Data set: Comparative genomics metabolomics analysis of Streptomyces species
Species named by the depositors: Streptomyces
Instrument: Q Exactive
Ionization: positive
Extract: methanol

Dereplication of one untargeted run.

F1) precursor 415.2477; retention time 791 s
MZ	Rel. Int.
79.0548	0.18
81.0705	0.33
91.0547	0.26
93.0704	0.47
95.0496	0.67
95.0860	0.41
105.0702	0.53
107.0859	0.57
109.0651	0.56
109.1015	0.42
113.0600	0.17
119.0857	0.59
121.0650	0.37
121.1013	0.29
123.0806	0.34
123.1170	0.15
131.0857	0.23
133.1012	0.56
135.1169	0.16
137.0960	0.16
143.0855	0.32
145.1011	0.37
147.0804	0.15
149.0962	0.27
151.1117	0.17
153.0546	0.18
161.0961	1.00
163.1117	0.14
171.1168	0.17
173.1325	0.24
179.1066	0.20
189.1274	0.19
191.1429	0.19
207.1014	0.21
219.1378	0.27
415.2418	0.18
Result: Composition C25H35O5+; not identified further. Confidence 0.98.
Peak formulas, by exact mass: 79.0548 C6H7+; 81.0705 C6H9+; 91.0547 C7H7+; 93.0704 C7H9+; 95.0496 C6H7O+; 95.0860 C7H11+; 105.0702 C8H9+; 107.0859 C8H11+; 109.0651 C7H9O+; 109.1015 C8H13+; 113.0600 C6H9O2+; 119.0857 C9H11+; 121.0650 C8H9O+; 121.1013 C9H13+; 123.0806 C8H11O+; 123.1170 C9H15+; 131.0857 C10H11+; 133.1012 C10H13+; 135.1169 C10H15+; 137.0960 C9H13O+; 143.0855 C11H11+; 145.1011 C11H13+; 147.0804 C10H11O+; 149.0962 C10H13O+; 151.1117 C10H15O+; 153.0546 C8H9O3+; 161.0961 C11H13O+; 163.1117 C11H15O+; 171.1168 C13H15+; 173.1325 C13H17+; 179.1066 C11H15O2+; 189.1274 C13H17O+; 191.1429 C13H19O+; 207.1014 C12H15O3+; 219.1378 C14H19O2+ loss of C11H16O3

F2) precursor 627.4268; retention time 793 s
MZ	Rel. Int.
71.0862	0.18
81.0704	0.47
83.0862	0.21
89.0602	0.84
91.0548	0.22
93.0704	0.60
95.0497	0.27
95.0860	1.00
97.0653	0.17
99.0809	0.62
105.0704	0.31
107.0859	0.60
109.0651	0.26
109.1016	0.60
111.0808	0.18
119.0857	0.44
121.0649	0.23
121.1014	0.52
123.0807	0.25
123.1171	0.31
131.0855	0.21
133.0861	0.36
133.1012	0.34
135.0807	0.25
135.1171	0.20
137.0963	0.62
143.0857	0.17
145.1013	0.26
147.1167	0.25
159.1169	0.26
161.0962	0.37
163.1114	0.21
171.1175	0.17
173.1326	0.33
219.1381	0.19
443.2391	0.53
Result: Level 4: C38H58O7 | [M+H]+.
Peak formulas, by exact mass: 71.0862 C5H11+; 81.0704 C6H9+; 83.0862 C6H11+; 91.0548 C7H7+; 93.0704 C7H9+; 95.0497 C6H7O+; 95.0860 C7H11+; 97.0653 C6H9O+; 99.0809 C6H11O+; 105.0704 C8H9+; 107.0859 C8H11+; 109.0651 C7H9O+; 109.1016 C8H13+; 111.0808 C7H11O+; 119.0857 C9H11+; 121.0649 C8H9O+; 121.1014 C9H13+; 123.0807 C8H11O+; 123.1171 C9H15+; 131.0855 C10H11+; 133.1012 C10H13+; 135.0807 C9H11O+; 135.1171 C10H15+; 137.0963 C9H13O+; 143.0857 C11H11+; 145.1013 C11H13+; 147.1167 C11H15+; 159.1169 C12H15+; 161.0962 C11H13O+; 163.1114 C11H15O+; 171.1175 C13H15+; 173.1326 C13H17+; 219.1381 C14H19O2+

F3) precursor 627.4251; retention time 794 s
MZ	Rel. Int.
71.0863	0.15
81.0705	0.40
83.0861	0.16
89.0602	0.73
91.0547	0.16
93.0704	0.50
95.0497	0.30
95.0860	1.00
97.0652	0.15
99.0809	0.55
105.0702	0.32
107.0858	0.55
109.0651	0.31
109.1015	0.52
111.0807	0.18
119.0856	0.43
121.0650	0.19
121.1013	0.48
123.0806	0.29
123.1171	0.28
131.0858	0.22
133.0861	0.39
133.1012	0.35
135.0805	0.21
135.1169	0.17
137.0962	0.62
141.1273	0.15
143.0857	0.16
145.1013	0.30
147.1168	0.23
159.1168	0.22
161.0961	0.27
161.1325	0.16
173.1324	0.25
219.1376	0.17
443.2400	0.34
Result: Level 4: C38H58O7 | [M+H]+.
Peak formulas, by exact mass: 71.0863 C5H11+; 81.0705 C6H9+; 83.0861 C6H11+; 91.0547 C7H7+; 93.0704 C7H9+; 95.0497 C6H7O+; 95.0860 C7H11+; 97.0652 C6H9O+; 99.0809 C6H11O+; 105.0702 C8H9+; 107.0858 C8H11+; 109.0651 C7H9O+; 109.1015 C8H13+; 111.0807 C7H11O+; 119.0856 C9H11+; 121.0650 C8H9O+; 121.1013 C9H13+; 123.0806 C8H11O+; 123.1171 C9H15+; 131.0858 C10H11+; 133.1012 C10H13+; 135.0805 C9H11O+; 135.1169 C10H15+; 137.0962 C9H13O+; 141.1273 C9H17O+; 143.0857 C11H11+; 145.1013 C11H13+; 147.1168 C11H15+; 159.1168 C12H15+; 161.0961 C11H13O+; 161.1325 C12H17+; 173.1324 C13H17+

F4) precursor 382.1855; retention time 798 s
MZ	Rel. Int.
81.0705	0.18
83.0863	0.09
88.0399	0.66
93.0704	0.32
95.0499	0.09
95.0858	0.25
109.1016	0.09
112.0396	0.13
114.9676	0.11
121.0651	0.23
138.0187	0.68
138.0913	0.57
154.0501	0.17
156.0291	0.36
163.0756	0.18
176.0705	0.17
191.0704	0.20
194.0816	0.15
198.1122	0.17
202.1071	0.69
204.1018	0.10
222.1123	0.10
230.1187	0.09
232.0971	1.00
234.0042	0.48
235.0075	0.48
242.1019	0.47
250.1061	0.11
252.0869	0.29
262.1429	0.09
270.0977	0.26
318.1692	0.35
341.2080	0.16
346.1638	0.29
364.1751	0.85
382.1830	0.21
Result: Ion C19H28NO7+, likely [M+H]+ of C19H27NO7; structure open. Confidence 0.96.
Peak formulas, by exact mass: 81.0705 C6H9+; 83.0863 C6H11+; 88.0399 C3H6NO2+; 93.0704 C7H9+; 95.0499 C6H7O+; 95.0858 C7H11+; 109.1016 C8H13+; 112.0396 C5H6NO2+; 121.0651 C8H9O+; 138.0187 C6H4NO3+; 138.0913 C8H12NO+; 154.0501 C7H8NO3+; 156.0291 C6H6NO4+; 163.0756 C10H11O2+; 176.0705 C10H10NO2+; 191.0704 C11H11O3+ loss of C8H17NO4; 194.0816 C10H12NO3+ loss of C9H16O4; 198.1122 C10H16NO3+ loss of C9H12O4; 202.1071 C9H16NO4+ loss of C10H12O3; 204.1018 C12H14NO2+ loss of C7H14O5; 222.1123 C12H16NO3+ loss of C7H12O4; 230.1187 C14H16NO2+ loss of C5H12O5; 232.0971 C13H14NO3+ loss of C6H14O4; 252.0869 C12H14NO5+ loss of C7H14O2; 270.0977 C12H16NO6+ loss of C7H12O; 382.1830 precursor

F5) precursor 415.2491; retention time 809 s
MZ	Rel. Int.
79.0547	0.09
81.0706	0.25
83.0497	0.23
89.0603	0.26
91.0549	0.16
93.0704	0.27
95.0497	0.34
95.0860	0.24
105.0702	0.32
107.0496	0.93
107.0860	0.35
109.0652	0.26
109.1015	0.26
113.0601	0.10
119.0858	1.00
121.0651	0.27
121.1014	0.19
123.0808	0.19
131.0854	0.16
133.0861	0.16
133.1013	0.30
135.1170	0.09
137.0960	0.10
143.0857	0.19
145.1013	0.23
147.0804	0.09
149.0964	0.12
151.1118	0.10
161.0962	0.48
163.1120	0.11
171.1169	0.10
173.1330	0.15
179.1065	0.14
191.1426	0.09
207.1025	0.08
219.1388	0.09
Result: Composition C25H35O5+; not identified further. Confidence 0.98.
Peak formulas, by exact mass: 79.0547 C6H7+; 81.0706 C6H9+; 83.0497 C5H7O+; 91.0549 C7H7+; 93.0704 C7H9+; 95.0497 C6H7O+; 95.0860 C7H11+; 105.0702 C8H9+; 107.0496 C7H7O+; 107.0860 C8H11+; 109.0652 C7H9O+; 109.1015 C8H13+; 113.0601 C6H9O2+; 119.0858 C9H11+; 121.0651 C8H9O+; 121.1014 C9H13+; 123.0808 C8H11O+; 131.0854 C10H11+; 133.1013 C10H13+; 135.1170 C10H15+; 137.0960 C9H13O+; 143.0857 C11H11+; 145.1013 C11H13+; 147.0804 C10H11O+; 149.0964 C10H13O+; 151.1118 C10H15O+; 161.0962 C11H13O+; 163.1120 C11H15O+; 171.1169 C13H15+; 173.1330 C13H17+; 179.1065 C11H15O2+; 207.1025 C12H15O3+; 219.1388 C14H19O2+ loss of C11H16O3
